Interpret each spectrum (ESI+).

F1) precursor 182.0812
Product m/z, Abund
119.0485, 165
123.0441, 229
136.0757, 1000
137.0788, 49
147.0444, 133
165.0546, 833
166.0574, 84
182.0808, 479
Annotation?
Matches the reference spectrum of Tyrosine. Formula C9H11NO3, ion [M+H]+, structure NC(Cc1ccc(O)cc1)C(=O)O. Retention time: 0.5 min.

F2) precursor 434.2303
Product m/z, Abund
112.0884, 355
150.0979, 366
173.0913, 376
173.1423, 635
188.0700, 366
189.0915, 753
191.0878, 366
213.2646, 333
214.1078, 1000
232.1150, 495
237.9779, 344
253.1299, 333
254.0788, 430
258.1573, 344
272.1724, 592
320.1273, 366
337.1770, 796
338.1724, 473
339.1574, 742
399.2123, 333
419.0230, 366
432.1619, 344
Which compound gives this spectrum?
Unassigned. Retention time: 0.6 min.

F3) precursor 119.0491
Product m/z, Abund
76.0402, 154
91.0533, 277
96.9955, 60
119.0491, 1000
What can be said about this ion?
Ion formula C8H7O+; adduct and structure open. Possibly formed in the source. Retention time: 0.6 min.

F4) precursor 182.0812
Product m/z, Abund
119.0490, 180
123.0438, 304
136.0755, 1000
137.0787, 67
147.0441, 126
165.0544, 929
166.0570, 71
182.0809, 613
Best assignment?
Tyrosine, C9H11NO3, [M+H]+, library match (level 2). SMILES NC(Cc1ccc(O)cc1)C(=O)O. Retention time: 0.6 min.

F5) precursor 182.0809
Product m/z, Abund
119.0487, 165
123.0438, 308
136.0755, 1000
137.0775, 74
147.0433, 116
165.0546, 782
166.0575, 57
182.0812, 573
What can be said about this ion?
[M+H]+, C9H11NO3, NC(Cc1ccc(O)cc1)C(=O)O, Tyrosine [level 2]. Retention time: 0.6 min.

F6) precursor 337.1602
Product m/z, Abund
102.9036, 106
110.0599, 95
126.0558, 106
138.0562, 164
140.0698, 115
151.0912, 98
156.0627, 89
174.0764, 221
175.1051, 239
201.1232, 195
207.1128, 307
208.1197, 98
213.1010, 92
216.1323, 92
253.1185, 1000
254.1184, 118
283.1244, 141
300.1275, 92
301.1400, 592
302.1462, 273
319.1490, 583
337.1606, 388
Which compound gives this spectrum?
Ion formula C13H25N2O8+; adduct and structure open. Retention time: 0.7 min.
Structure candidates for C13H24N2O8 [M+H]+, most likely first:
  N(alpha)-formyl-N(epsilon)-fructosyllysine, O=CNC(CCCCNCC(=O)C(O)C(O)C(O)CO)C(=O)O: 18%
  not listed: 82%

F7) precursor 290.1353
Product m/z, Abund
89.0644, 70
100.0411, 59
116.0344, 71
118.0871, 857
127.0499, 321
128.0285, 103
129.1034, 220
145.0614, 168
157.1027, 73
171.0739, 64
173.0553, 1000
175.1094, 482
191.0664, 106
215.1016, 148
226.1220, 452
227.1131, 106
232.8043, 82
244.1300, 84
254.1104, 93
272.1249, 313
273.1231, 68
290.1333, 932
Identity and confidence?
Likely formula C11H19N3O6 ([M+H]+, ion C11H20N3O6+). Retention time: 0.8 min.
Structure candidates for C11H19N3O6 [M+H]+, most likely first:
  Asp-Gly-Val, CC(C)C(NC(=O)CNC(=O)C(N)CC(=O)O)C(=O)O: 49%
  not listed: 51%

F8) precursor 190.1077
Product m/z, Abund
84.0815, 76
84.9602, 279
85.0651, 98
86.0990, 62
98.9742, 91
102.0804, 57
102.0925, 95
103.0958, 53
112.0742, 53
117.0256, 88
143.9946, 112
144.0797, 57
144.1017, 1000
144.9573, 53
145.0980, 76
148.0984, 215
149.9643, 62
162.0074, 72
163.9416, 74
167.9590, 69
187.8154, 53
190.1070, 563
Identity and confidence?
Ion formula C8H16NO4+; adduct and structure open. Class: Carboxylic acids and derivatives. Retention time: 1.0 min.

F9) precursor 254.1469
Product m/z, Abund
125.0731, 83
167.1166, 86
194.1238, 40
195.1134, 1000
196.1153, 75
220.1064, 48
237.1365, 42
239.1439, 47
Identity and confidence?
Unassigned. Retention time: 1.4 min.

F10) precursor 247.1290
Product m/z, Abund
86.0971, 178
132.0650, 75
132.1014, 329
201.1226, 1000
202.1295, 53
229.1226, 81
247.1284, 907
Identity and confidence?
Ion formula C10H19N2O5+; adduct and structure open. Another ion of the same compound would help confirm this. Retention time: 2.0 min.

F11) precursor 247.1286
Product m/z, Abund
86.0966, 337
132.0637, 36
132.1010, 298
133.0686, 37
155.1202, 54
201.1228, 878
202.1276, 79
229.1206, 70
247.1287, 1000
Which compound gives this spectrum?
Ion formula C10H19N2O5+; adduct and structure open. Another ion of the same compound would help confirm this. Retention time: 2.0 min.

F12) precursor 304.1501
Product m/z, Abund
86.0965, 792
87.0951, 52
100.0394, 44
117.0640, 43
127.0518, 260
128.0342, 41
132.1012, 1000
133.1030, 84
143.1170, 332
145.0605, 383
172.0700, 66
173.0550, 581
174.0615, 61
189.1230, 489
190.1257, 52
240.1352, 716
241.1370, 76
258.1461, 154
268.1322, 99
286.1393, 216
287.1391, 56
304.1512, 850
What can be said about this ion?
Likely formula C12H21N3O6 ([M+H]+, ion C12H22N3O6+). Retention time: 2.2 min.
Structure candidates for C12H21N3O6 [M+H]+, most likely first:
  Asp-Gly-Leu, CC(C)CC(NC(=O)CNC(=O)C(N)CC(=O)O)C(=O)O: 16%
  Asp-Gly-Ile, CCC(C)C(NC(=O)CNC(=O)C(N)CC(=O)O)C(=O)O: 9%
  not listed: 75%

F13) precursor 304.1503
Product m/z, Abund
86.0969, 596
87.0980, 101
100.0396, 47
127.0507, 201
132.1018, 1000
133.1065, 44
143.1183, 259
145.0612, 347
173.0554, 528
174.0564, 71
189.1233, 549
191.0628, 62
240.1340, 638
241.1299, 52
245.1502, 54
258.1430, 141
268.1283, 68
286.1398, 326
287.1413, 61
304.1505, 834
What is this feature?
Likely formula C12H21N3O6 ([M+H]+, ion C12H22N3O6+). Retention time: 2.2 min.
Structure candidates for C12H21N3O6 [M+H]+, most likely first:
  Asp-Gly-Leu, CC(C)CC(NC(=O)CNC(=O)C(N)CC(=O)O)C(=O)O: 16%
  Asp-Gly-Ile, CCC(C)C(NC(=O)CNC(=O)C(N)CC(=O)O)C(=O)O: 9%
  not listed: 75%

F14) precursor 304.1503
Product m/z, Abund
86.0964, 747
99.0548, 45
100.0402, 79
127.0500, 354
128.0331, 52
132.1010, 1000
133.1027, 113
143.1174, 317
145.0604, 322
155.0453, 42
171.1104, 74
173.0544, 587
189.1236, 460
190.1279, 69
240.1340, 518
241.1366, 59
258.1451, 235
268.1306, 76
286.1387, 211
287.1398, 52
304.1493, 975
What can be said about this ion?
Likely formula C12H21N3O6 ([M+H]+, ion C12H22N3O6+). Retention time: 2.2 min.
Structure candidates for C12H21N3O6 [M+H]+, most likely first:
  Asp-Gly-Leu, CC(C)CC(NC(=O)CNC(=O)C(N)CC(=O)O)C(=O)O: 16%
  Asp-Gly-Ile, CCC(C)C(NC(=O)CNC(=O)C(N)CC(=O)O)C(=O)O: 9%
  not listed: 75%

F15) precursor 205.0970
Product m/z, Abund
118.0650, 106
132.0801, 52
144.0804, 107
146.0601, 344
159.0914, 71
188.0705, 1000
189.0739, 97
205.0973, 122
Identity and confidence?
[M+H]+ of Tryptophan (C11H12N2O2); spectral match. NC(Cc1c[nH]c2ccccc12)C(=O)O The spectrum does not separate it from O=C(O)CNCc1c[nH]c2ccccc12. Retention time: 2.3 min.

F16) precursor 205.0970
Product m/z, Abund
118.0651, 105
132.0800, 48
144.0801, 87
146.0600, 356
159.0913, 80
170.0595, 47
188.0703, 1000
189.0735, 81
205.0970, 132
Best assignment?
Putatively Tryptophan (C11H12N2O2, [M+H]+): NC(Cc1c[nH]c2ccccc12)C(=O)O Alternative with the same formula: O=C(O)CNCc1c[nH]c2ccccc12. Retention time: 2.3 min.

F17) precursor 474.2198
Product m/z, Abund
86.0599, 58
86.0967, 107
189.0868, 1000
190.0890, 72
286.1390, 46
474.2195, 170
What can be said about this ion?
Likely formula C19H31N5O9 ([M+H]+, ion C19H32N5O9+). Retention time: 2.3 min.

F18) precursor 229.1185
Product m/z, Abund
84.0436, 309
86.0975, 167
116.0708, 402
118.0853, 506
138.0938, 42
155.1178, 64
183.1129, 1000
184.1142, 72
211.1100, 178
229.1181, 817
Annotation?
C10H16N2O4, [M+H]+: Pyroglutamylvaline or an isomer (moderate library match). C1(=O)CCC(C(=O)NC(C(=O)O)C(C)C)N1. Retention time: 2.3 min.

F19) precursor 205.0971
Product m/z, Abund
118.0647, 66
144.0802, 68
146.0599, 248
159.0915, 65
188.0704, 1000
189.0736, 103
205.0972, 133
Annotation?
Tryptophan, C11H12N2O2, [M+H]+, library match (level 2). SMILES NC(Cc1c[nH]c2ccccc12)C(=O)O The isomer O=C(O)CNCc1c[nH]c2ccccc12 fits about as well. Retention time: 2.3 min.

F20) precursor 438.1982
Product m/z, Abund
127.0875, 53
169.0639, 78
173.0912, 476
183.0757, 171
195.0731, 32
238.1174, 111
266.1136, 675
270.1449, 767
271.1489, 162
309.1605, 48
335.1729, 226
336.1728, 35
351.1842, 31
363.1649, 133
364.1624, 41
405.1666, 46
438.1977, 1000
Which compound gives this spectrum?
Likely formula C19H27N5O7 ([M+H]+, ion C19H28N5O7+). Retention time: 2.3 min.
Structure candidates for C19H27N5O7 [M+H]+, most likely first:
  O=C(O)CNC(=O)C1CCCN1C(=O)C1CCCN1C(=O)CNC(=O)C1CCC(=O)N1 (in silico): 19%
  not listed: 81%

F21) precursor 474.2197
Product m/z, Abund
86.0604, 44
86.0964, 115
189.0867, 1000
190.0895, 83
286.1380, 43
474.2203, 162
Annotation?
Likely formula C19H31N5O9 ([M+H]+, ion C19H32N5O9+). Retention time: 2.3 min.

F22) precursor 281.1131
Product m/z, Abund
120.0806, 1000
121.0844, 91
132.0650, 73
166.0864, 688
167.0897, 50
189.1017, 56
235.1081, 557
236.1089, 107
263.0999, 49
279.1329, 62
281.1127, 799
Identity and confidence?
Formula C13H16N2O5, ion [M+H]+. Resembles Asp-Phe (NC(CC(=O)O)C(=O)NC(Cc1ccccc1)C(=O)O) but not peak for peak; possibly an isomer. Retention time: 2.3 min.

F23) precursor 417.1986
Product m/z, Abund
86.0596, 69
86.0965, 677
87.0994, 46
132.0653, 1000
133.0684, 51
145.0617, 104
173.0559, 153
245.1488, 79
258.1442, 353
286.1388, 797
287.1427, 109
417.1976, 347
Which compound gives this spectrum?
Likely formula C17H28N4O8 ([M+H]+, ion C17H29N4O8+). Retention time: 2.3 min.
Structure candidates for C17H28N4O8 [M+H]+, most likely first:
  CCC(C)C(NC(=O)C(CC(=O)O)NC(=O)CN)C(=O)N1CC(O)CC1C(=O)O (in silico): 7%
  CC(C)CC(NC(=O)CNC(=O)C(N)CC(=O)O)C(=O)N1CC(O)CC1C(=O)O (in silico): 7%
  CCC(C)C(NC(=O)CNC(=O)C(N)CC(=O)O)C(=O)N1CC(O)CC1C(=O)O (in silico): 4%
  not listed: 82%

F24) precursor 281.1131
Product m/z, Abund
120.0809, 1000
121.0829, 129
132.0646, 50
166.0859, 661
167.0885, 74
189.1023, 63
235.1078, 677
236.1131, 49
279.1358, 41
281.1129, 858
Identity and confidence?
Tentative: Asp-Phe (C13H16N2O5, [M+H]+), c1ccc(CC(NC(=O)C(N)CC(=O)O)C(=O)O)cc1, or a close isomer. Retention time: 2.3 min.

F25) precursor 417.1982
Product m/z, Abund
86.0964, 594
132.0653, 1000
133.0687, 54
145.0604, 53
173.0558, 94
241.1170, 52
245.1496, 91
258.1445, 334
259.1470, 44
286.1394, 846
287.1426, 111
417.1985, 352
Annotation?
Likely formula C17H28N4O8 ([M+H]+, ion C17H29N4O8+). Retention time: 2.3 min.
Structure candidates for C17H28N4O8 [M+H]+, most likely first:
  CCC(C)C(NC(=O)C(CC(=O)O)NC(=O)CN)C(=O)N1CC(O)CC1C(=O)O (in silico): 7%
  CC(C)CC(NC(=O)CNC(=O)C(N)CC(=O)O)C(=O)N1CC(O)CC1C(=O)O (in silico): 7%
  CCC(C)C(NC(=O)CNC(=O)C(N)CC(=O)O)C(=O)N1CC(O)CC1C(=O)O (in silico): 4%
  not listed: 82%

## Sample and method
Sample origin: Homo sapiens
Acquired on: maXis
Study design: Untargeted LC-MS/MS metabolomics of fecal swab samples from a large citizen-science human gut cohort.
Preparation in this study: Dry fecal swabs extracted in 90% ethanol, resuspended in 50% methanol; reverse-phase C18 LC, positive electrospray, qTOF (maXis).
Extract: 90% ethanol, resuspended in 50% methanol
Material: feces
Clinical group: unhealthy (not otherwise specified)
Data set: AmericanGut3K dataset
Keywords: Fecal
